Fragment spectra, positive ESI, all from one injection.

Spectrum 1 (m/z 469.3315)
92.0244 15
92.0308 16
95.0858 17 C7H11+
107.0856 17 C8H11+
109.1015 13 C8H13+
121.1013 21 C9H13+
135.1171 25 C10H15+
149.1326 15 C11H17+
189.1643 24 C14H21+
203.1791 13 C15H23+
273.1850 14 C18H25O2+
423.3249 23 C29H43O2+
451.3214 15 C30H43O3+
469.3323 100 C30H45O4+ precursor
ID: Ion formula C30H45O4+; adduct and structure open. Class: Prenol lipids. May be an in-source fragment. Confidence 1.00.

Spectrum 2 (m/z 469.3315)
92.0274 19
95.0858 19 C7H11+
107.0857 19 C8H11+
121.1009 11 C9H13+
135.1168 30 C10H15+
189.1642 13 C14H21+
423.3297 13
451.3219 10 C30H43O3+
469.3310 100 C30H45O4+ precursor
ID: Ion formula C30H45O4+; adduct and structure open. May be an in-source fragment. Confidence 1.00.

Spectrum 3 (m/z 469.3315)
92.0306 13
95.0862 20 C7H11+
105.0704 14 C8H9+
107.0859 16 C8H11+
121.1019 13 C9H13+
135.1171 34 C10H15+
147.1177 13 C11H15+
189.1651 32
191.1806 14
203.1805 19
423.3242 14
451.3208 25 C30H43O3+
469.3328 100 C30H45O4+ precursor
ID: Ion formula C30H45O4+; adduct and structure open. Class: Prenol lipids. May be an in-source fragment. Confidence 1.00.

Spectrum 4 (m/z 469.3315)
92.0247 19 C6H4O+•
92.0308 22
95.0856 17 C7H11+
107.0855 19 C8H11+
121.1011 22 C9H13+
133.1010 18 C10H13+
135.1167 31 C10H15+
149.1322 15 C11H17+
189.1637 31 C14H21+
423.3253 20 C29H43O2+
469.3305 100 C30H45O4+ precursor
ID: Ion formula C30H45O4+; adduct and structure open. May be an in-source fragment. Confidence 1.00.

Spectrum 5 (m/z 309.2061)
67.0548 22 C5H7+
81.0705 37 C6H9+
101.0034 22
119.0856 23 C9H11+
170.9562 25
273.1861 30
291.1952 100 C18H27O3+
ID: Ion formula C18H29O4+; adduct and structure open. Confidence 0.95.

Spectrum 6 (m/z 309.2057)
109.0650 29 C7H9O+
119.0857 42 C9H11+
170.9558 37
188.9656 31
273.1850 55 C18H25O2+
291.1956 100 C18H27O3+
ID: Ion formula C18H29O4+; adduct and structure open. Confidence 0.94.

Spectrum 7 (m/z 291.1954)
57.0342 28 C3H5O+
67.0546 24 C5H7+
79.0545 23 C6H7+
81.0702 22 C6H9+
91.0544 22 C7H7+
93.0702 21 C7H9+
109.0647 38 C7H9O+
119.0854 30 C9H11+
131.0853 21 C10H11+
135.0804 44 C9H11O+
145.1013 21 C11H13+
217.1583 26
273.1845 60 C18H25O2+
291.1950 100 C18H27O3+ precursor
ID: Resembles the [M+H-H2O]+ spectrum of FA 18:3;O2 (m/z 293.2111); the precursor differs by -H2. That gives C18H27O3+. The formula is firmer than the structure. May be an in-source fragment of scan 5.

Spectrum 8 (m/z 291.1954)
57.0343 23 C3H5O+
67.0548 24 C5H7+
79.0547 20 C6H7+
81.0704 24 C6H9+
91.0543 22 C7H7+
93.0703 18 C7H9+
105.0700 21 C8H9+
109.0649 20 C7H9O+
119.0857 27 C9H11+
135.0803 39 C9H11O+
147.0811 22 C10H11O+
217.1578 23
273.1850 52 C18H25O2+
291.1955 100 C18H27O3+ precursor
ID: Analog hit: FA 18:3;O2 | [M+H-H2O]+ | delta -2.0157 | -H2. That gives C18H27O3+. Treat the relationship as a lead only. Co-elutes with scan 5, which gives this ion as a fragment: possibly formed in the source.

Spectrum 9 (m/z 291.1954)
57.0344 21 C3H5O+
67.0550 22 C5H7+
79.0218 23
81.0704 22 C6H9+
92.0299 29
101.0037 22
109.0653 31 C7H9O+
119.0858 21 C9H11+
135.0807 41 C9H11O+
145.1012 21 C11H13+
147.0807 22 C10H11O+
217.1594 29 C15H21O+
273.1857 65 C18H25O2+
291.1947 100 C18H27O3+ precursor
ID: Ion formula C18H27O3+; adduct and structure open. Confidence 1.00. May be an in-source fragment of scan 5.

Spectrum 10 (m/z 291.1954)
79.0218 35
81.0705 33 C6H9+
92.0289 37
105.0701 35 C8H9+
117.0699 42 C9H9+
119.0860 33 C9H11+
135.0806 48 C9H11O+
273.1855 82 C18H25O2+
291.1947 100 C18H27O3+ precursor
ID: Ion formula C18H27O3+; adduct and structure open. Confidence 0.99.

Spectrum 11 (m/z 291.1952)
57.0342 28 C3H5O+
79.0217 22
81.0703 26 C6H9+
91.0545 27 C7H7+
93.0700 20 C7H9+
105.0699 24 C8H9+
109.0647 29 C7H9O+
117.0696 18 C9H9+
119.0857 28 C9H11+
135.0805 50 C9H11O+
145.1013 24 C11H13+
217.1578 31 C15H21O+
273.1851 52 C18H25O2+
291.1952 100 C18H27O3+ precursor
ID: Ion formula C18H27O3+; adduct and structure open. Confidence 1.00. Possibly an in-source product of scan 5.

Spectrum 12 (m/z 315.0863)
168.0053 3
186.0158 3
297.1478 2
300.0627 78 C16H12O6+•
315.0861 100 C17H15O6+ precursor
ID: Neutral formula C17H14O6 ([M+H]+); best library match Pectolinarigenin, SMILES COc1ccc(-c2cc(=O)c3c(O)c(OC)c(O)cc3o2)cc1. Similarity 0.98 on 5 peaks.

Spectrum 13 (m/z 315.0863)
168.0052 4
186.0153 3
300.0627 84 C16H12O6+•
315.0861 100 C17H15O6+ precursor
ID: Pectolinarigenin, COc1ccc(-c2cc(=O)c3c(O)c(OC)c(O)cc3o2)cc1 or a close isomer (C17H14O6, [M+H]+). Confidence 0.94.
Ranked candidates for C17H14O6 [M+H]+: 0.48 Pectolinarigenin, COc1ccc(-c2cc(=O)c3c(O)c(OC)c(O)cc3o2)cc1; 0.07 ladanein, COc1ccc(-c2cc(=O)c3c(O)c(O)c(OC)cc3o2)cc1; 0.45 none of these

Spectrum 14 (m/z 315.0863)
168.0054 4
186.0158 2
300.0627 84 C16H12O6+•
315.0862 100 C17H15O6+ precursor
ID: Ion formula C17H15O6+; adduct and structure open. Class: Flavonoids. Confidence 1.00.

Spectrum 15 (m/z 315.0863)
168.0049 4
186.0162 3
300.0628 90 C16H12O6+•
315.0862 100 C17H15O6+ precursor
ID: Ion formula C17H15O6+; adduct and structure open. Class: Flavonoids. Confidence 1.00.

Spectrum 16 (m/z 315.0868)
168.0051 4
186.0159 3
300.0624 86 C16H12O6+•
315.0858 100 C17H15O6+ precursor
ID: [M+H]+, C17H14O6, c1(-c2cc(=O)c3c(O)c(OC)c(O)cc3o2)ccc(OC)cc1, Pectolinarigenin [level 2] Isomers are not excluded. (Flavonoids).

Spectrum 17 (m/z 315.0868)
168.0056 4
186.0166 2
300.0634 77 C16H12O6+•
315.0869 100 C17H15O6+ precursor
ID: Pectolinarigenin, COc1ccc(-c2cc(=O)c3c(O)c(OC)c(O)cc3o2)cc1 or a close isomer (C17H14O6, [M+H]+). Class: Flavonoids. Confidence 0.95.
Ranked candidates for C17H14O6 [M+H]+: 0.48 Pectolinarigenin, COc1ccc(-c2cc(=O)c3c(O)c(OC)c(O)cc3o2)cc1; 0.07 ladanein, COc1ccc(-c2cc(=O)c3c(O)c(O)c(OC)cc3o2)cc1; 0.45 none of these

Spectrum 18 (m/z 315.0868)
168.0056 5
186.0165 2
300.0633 82 C16H12O6+•
315.0868 100 C17H15O6+ precursor
ID: Pectolinarigenin, COc1ccc(-c2cc(=O)c3c(O)c(OC)c(O)cc3o2)cc1 or a close isomer (C17H14O6, [M+H]+). Confidence 0.95.
Ranked candidates for C17H14O6 [M+H]+: 0.48 Pectolinarigenin, COc1ccc(-c2cc(=O)c3c(O)c(OC)c(O)cc3o2)cc1; 0.07 ladanein, COc1ccc(-c2cc(=O)c3c(O)c(O)c(OC)cc3o2)cc1; 0.45 none of these

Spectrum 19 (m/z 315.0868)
168.0058 4
186.0163 3
300.0634 89 C16H12O6+•
315.0868 100 C17H15O6+ precursor
ID: Pectolinarigenin, COc1ccc(-c2cc(=O)c3c(O)c(OC)c(O)cc3o2)cc1 or a close isomer (C17H14O6, [M+H]+). Confidence 0.94.
Ranked candidates for C17H14O6 [M+H]+: 0.48 Pectolinarigenin, COc1ccc(-c2cc(=O)c3c(O)c(OC)c(O)cc3o2)cc1; 0.07 ladanein, COc1ccc(-c2cc(=O)c3c(O)c(O)c(OC)cc3o2)cc1; 0.45 none of these

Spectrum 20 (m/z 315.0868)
92.0277 2
168.0055 4
186.0163 3
300.0634 81 C16H12O6+•
315.0869 100 C17H15O6+ precursor
ID: Pectolinarigenin, COc1ccc(-c2cc(=O)c3c(O)c(OC)c(O)cc3o2)cc1 or a close isomer (C17H14O6, [M+H]+). Class: Flavonoids. Confidence 0.94.
Ranked candidates for C17H14O6 [M+H]+: 0.48 Pectolinarigenin, COc1ccc(-c2cc(=O)c3c(O)c(OC)c(O)cc3o2)cc1; 0.07 ladanein, COc1ccc(-c2cc(=O)c3c(O)c(O)c(OC)cc3o2)cc1; 0.45 none of these

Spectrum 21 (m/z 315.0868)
92.0252 2
168.0053 4
186.0159 3
300.0633 90 C16H12O6+•
315.0868 100 C17H15O6+ precursor
ID: Pectolinarigenin, COc1ccc(-c2cc(=O)c3c(O)c(OC)c(O)cc3o2)cc1 or a close isomer (C17H14O6, [M+H]+). Class: Flavonoids. Confidence 0.94.
Ranked candidates for C17H14O6 [M+H]+: 0.48 Pectolinarigenin, COc1ccc(-c2cc(=O)c3c(O)c(OC)c(O)cc3o2)cc1; 0.07 ladanein, COc1ccc(-c2cc(=O)c3c(O)c(O)c(OC)cc3o2)cc1; 0.45 none of these

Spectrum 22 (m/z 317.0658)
92.0265 45 C6H4O+•
101.0598 59
111.0443 62 C6H7O2+
129.0545 26
153.1281 27
171.1378 30
284.0308 63 C15H8O6+•
302.0420 31 C15H10O7+•
317.0649 100 C16H13O7+ precursor
ID: Ion formula C16H13O7+; adduct and structure open. Confidence 0.90.

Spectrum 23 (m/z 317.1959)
101.0600 84 C5H9O2+
111.0444 100 C6H7O2+
129.0547 67 C6H9O3+
135.1170 40 C10H15+
147.0656 54 C6H11O4+
153.1277 74 C10H17O+
171.1383 45 C10H19O2+
284.0333 74
302.0411 47
ID: Likely formula C16H28O6 ([M+H]+, ion C16H29O6+). Confidence 0.97.

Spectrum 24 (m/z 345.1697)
69.0705 27 C5H9+
183.0804 49 C13H11O+
185.0600 24 C12H9O2+
189.0542 26 C11H9O3+
223.1119 32 C16H15O+
225.1274 48 C16H17O+
229.0861 30 C14H13O3+
231.1018 87 C14H15O3+
231.1375 79 C15H19O2+
241.1224 24 C16H17O2+
245.1173 34 C15H17O3+
283.1693 43 C19H23O2+
299.1643 52 C19H23O3+
345.1692 100 C20H25O5+ precursor
ID: Ion formula C20H25O5+; adduct and structure open. Confidence 1.00.

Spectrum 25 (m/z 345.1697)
69.0705 23 C5H9+
183.0805 52 C13H11O+
189.0546 27 C11H9O3+
223.1116 30 C16H15O+
225.1268 42 C16H17O+
229.0867 20 C14H13O3+
229.1224 19 C15H17O2+
231.1020 70 C14H15O3+
231.1375 69 C15H19O2+
241.1222 30 C16H17O2+
245.1172 23 C15H17O3+
283.1691 38 C19H23O2+
299.1648 34 C19H23O3+
345.1688 100 C20H25O5+ precursor
ID: Ion formula C20H25O5+; adduct and structure open. Confidence 1.00.

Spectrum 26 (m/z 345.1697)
69.0705 25 C5H9+
183.0804 44 C13H11O+
223.1117 26 C16H15O+
225.1275 40 C16H17O+
229.0858 26 C14H13O3+
229.1211 21
231.1018 76 C14H15O3+
231.1373 51 C15H19O2+
241.1223 25 C16H17O2+
245.1158 22
283.1700 32 C19H23O2+
299.1646 44 C19H23O3+
327.1240 24
345.1697 100 C20H25O5+ precursor
ID: Ion formula C20H25O5+; adduct and structure open. Confidence 1.00.

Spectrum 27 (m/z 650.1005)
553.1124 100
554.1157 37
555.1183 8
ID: Level 4: C25H19F3N7O9P | [M+H]+.

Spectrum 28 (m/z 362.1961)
183.0804 70 C13H11O+
223.1118 51
225.1271 91 C16H17O+
231.1018 76 C14H15O3+
231.1377 96 C15H19O2+
241.1219 52 C16H17O2+
243.1382 44 C16H19O2+
245.1169 57 C15H17O3+
259.1333 39 C16H19O3+
273.1851 53 C18H25O2+
283.1696 84 C19H23O2+
301.1800 40 C19H25O3+
345.1701 79 C20H25O5+
362.1978 100 C20H28NO5+ precursor
ID: Tentative composition C20H28NO5+. Confidence 0.81.

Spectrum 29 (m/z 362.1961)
225.1279 96 C16H17O+
231.1023 71 C14H15O3+
231.1378 82 C15H19O2+
241.1222 65 C16H17O2+
283.1700 100 C19H23O2+
345.1714 95
362.1968 77 C20H28NO5+ precursor
ID: Ion formula C20H28NO5+; adduct and structure open. Confidence 0.98.

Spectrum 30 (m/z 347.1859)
55.0551 19 C4H7+
83.0498 94 C5H7O+
123.0806 7 C8H11O+
131.0858 16 C10H11+
135.0808 7 C9H11O+
145.1015 24 C11H13+
159.1173 12 C12H15+
173.0966 39 C12H13O+
173.1328 18 C13H17+
183.1173 8 C14H15+
201.1278 37 C14H17O+
219.1384 10 C14H19O2+
229.1228 23 C15H17O2+
247.1334 100 C15H19O3+
ID: Ion formula C20H27O5+; adduct and structure open. Class: Prenol lipids. Confidence 1.00.

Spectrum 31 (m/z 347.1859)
55.0552 17 C4H7+
83.0498 68 C5H7O+
123.0806 6 C8H11O+
131.0856 17 C10H11+
145.1015 30 C11H13+
159.0811 11 C11H11O+
159.1170 13 C12H15+
173.0966 42 C12H13O+
173.1327 13 C13H17+
183.1173 8 C14H15+
201.1279 35 C14H17O+
219.1378 9 C14H19O2+
229.1227 26 C15H17O2+
247.1334 100 C15H19O3+
ID: Ion formula C20H27O5+; adduct and structure open. Class: Prenol lipids. Confidence 1.00.

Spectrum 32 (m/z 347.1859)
55.0549 18 C4H7+
83.0495 62 C5H7O+
92.0277 15
131.0856 15 C10H11+
145.1010 27 C11H13+
159.0807 10 C11H11O+
159.1168 13 C12H15+
173.0962 36 C12H13O+
173.1325 15 C13H17+
183.1164 11 C14H15+
201.1272 35 C14H17O+
219.1377 12 C14H19O2+
229.1232 21 C15H17O2+
247.1326 100 C15H19O3+
ID: Ion formula C20H27O5+; adduct and structure open. Class: Prenol lipids. Confidence 1.00.

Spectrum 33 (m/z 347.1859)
55.0548 27 C4H7+
83.0494 82 C5H7O+
131.0849 27 C10H11+
145.1013 25 C11H13+
173.0961 43 C12H13O+
201.1271 46 C14H17O+
229.1219 30 C15H17O2+
247.1327 100 C15H19O3+
ID: Ion formula C20H27O5+; adduct and structure open. Confidence 1.00.
